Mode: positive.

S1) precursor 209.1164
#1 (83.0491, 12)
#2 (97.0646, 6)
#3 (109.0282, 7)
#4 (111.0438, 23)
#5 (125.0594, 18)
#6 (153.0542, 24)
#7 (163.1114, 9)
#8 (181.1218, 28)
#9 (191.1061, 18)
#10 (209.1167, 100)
Composition C12H17O3+; not identified further. Confidence 0.99. RT 4.9 min.
Annotated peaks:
- 209.1167 C12H17O3+ precursor
- 191.1061 C12H15O2+ loss of H2O
- 181.1218 C11H17O2+ loss of CO
- 163.1114 C11H15O+ loss of CH2O2
- 153.0542 C8H9O3+ loss of C4H8
- 125.0594 C7H9O2+ loss of C5H8O
- 111.0438 C6H7O2+ loss of C6H10O
- 109.0282 C6H5O2+
- 97.0646 C6H9O+
- 83.0491 C5H7O+

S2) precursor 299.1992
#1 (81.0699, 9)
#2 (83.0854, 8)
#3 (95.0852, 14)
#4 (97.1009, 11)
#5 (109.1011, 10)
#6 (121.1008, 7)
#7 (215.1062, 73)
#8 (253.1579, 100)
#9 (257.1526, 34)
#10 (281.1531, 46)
Composition C20H27O2+; not identified further. Confidence 0.95. RT 4.9 min.
Annotated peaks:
- 257.1526 C17H21O2+ loss of C3H6
- 253.1579 C18H21O+ loss of C2H6O
- 215.1062 C14H15O2+ loss of C6H12
- 121.1008 C9H13+
- 109.1011 C8H13+
- 97.1009 C7H13+
- 95.0852 C7H11+
- 83.0854 C6H11+
- 81.0699 C6H9+

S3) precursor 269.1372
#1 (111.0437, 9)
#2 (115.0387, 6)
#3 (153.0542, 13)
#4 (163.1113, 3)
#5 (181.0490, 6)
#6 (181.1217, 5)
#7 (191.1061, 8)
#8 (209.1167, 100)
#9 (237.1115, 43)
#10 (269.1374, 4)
Composition C14H21O5+; not identified further. Confidence 1.00. RT 4.9 min.
Annotated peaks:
- 269.1374 C14H21O5+ precursor
- 237.1115 C13H17O4+ loss of CH4O
- 209.1167 C12H17O3+ loss of C2H4O2
- 191.1061 C12H15O2+ loss of C2H6O3
- 181.1217 C11H17O2+ loss of C3H4O3
- 181.0490 C9H9O4+ loss of C5H12O
- 153.0542 C8H9O3+
- 115.0387 C5H7O3+
- 111.0437 C6H7O2+

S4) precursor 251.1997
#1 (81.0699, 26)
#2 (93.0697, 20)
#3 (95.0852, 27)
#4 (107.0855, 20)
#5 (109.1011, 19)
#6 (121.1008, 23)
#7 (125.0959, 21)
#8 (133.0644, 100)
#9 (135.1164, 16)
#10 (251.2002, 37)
Composition C16H27O2+; not identified further. Confidence 1.00. RT 5.0 min.
Annotated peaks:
- 251.2002 C16H27O2+ precursor
- 135.1164 C10H15+
- 133.0644 C9H9O+
- 125.0959 C8H13O+
- 121.1008 C9H13+
- 109.1011 C8H13+
- 107.0855 C8H11+
- 95.0852 C7H11+
- 93.0697 C7H9+
- 81.0699 C6H9+

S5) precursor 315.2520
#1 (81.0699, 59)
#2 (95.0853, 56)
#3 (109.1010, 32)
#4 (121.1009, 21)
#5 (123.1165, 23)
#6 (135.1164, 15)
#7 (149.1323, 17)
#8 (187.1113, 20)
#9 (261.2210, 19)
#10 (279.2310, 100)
C18H35O4+; most likely C18H34O4 as [M+H]+. No structure assigned. Confidence 0.80. RT 4.9 min.
Candidates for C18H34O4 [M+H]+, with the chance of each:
- 18-hydroxy-(9,10)-epoxy-octadecanoate, O=C(O)CCCCCCCC1OC1CCCCCCCCO, p=10%
- none of these, p=90%
Annotated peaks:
- 279.2310 C18H31O2+ loss of 2 H2O
- 261.2210 C18H29O+ loss of 3 H2O
- 149.1323 C11H17+
- 135.1164 C10H15+
- 123.1165 C9H15+
- 121.1009 C9H13+
- 109.1010 C8H13+
- 95.0853 C7H11+
- 81.0699 C6H9+

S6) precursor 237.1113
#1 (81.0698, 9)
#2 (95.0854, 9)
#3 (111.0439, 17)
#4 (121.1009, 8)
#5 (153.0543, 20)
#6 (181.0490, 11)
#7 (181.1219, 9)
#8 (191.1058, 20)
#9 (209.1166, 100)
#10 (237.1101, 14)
Composition C13H17O4+; not identified further. Confidence 0.99. Possibly an in-source product of S3. RT 4.9 min.
Annotated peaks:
- 237.1101 C13H17O4+ precursor
- 209.1166 C12H17O3+ loss of CO
- 191.1058 C12H15O2+ loss of CH2O2
- 181.1219 C11H17O2+ loss of C2O2
- 181.0490 C9H9O4+ loss of C4H8
- 153.0543 C8H9O3+ loss of C5H8O
- 121.1009 C9H13+
- 111.0439 C6H7O2+
- 95.0854 C7H11+
- 81.0698 C6H9+

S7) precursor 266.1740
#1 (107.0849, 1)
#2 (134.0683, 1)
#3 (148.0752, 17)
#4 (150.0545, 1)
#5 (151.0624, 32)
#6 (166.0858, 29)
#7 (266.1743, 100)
C15H24NO3+; most likely C15H23NO3 as [M+H]+. No structure assigned. Class: Benzene and substituted derivatives. Confidence 1.00. RT 5.0 min.
Candidates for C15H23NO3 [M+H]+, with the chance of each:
- 2-butoxyethyl 4-(dimethylamino)benzoate, CCCCOCCOC(=O)c1ccc(N(C)C)cc1, p=46%
- 6-hydroxyhexyl 4-(dimethylamino)benzoate, CN(C)c1ccc(C(=O)OCCCCCCO)cc1, p=23%
- none of these, p=31%
Annotated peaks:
- 266.1743 C15H24NO3+ precursor
- 166.0858 C9H12NO2+
- 151.0624 C8H9NO2+•
- 148.0752 C9H10NO+

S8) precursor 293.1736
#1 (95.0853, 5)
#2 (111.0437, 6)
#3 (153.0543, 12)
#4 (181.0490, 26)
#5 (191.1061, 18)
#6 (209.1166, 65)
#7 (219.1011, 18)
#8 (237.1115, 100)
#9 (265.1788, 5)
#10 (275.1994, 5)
Composition C17H25O4+; not identified further. Confidence 0.99. RT 4.9 min.
Annotated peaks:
- 265.1788 C16H25O3+ loss of CO
- 237.1115 C13H17O4+ loss of C4H8
- 219.1011 C13H15O3+ loss of C4H10O
- 209.1166 C12H17O3+ loss of C5H8O
- 191.1061 C12H15O2+
- 181.0490 C9H9O4+
- 153.0543 C8H9O3+
- 111.0437 C6H7O2+
- 95.0853 C7H11+

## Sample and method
Species: Homo sapiens
Mass spectrometer: Q Exactive
Method: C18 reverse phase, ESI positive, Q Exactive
Clinical group: no disease reported
Material: tooth powder
Extract: methanol-water (1:1)
Title: phase2 1000 teeth
Tags: Teeth, Stains
Accession: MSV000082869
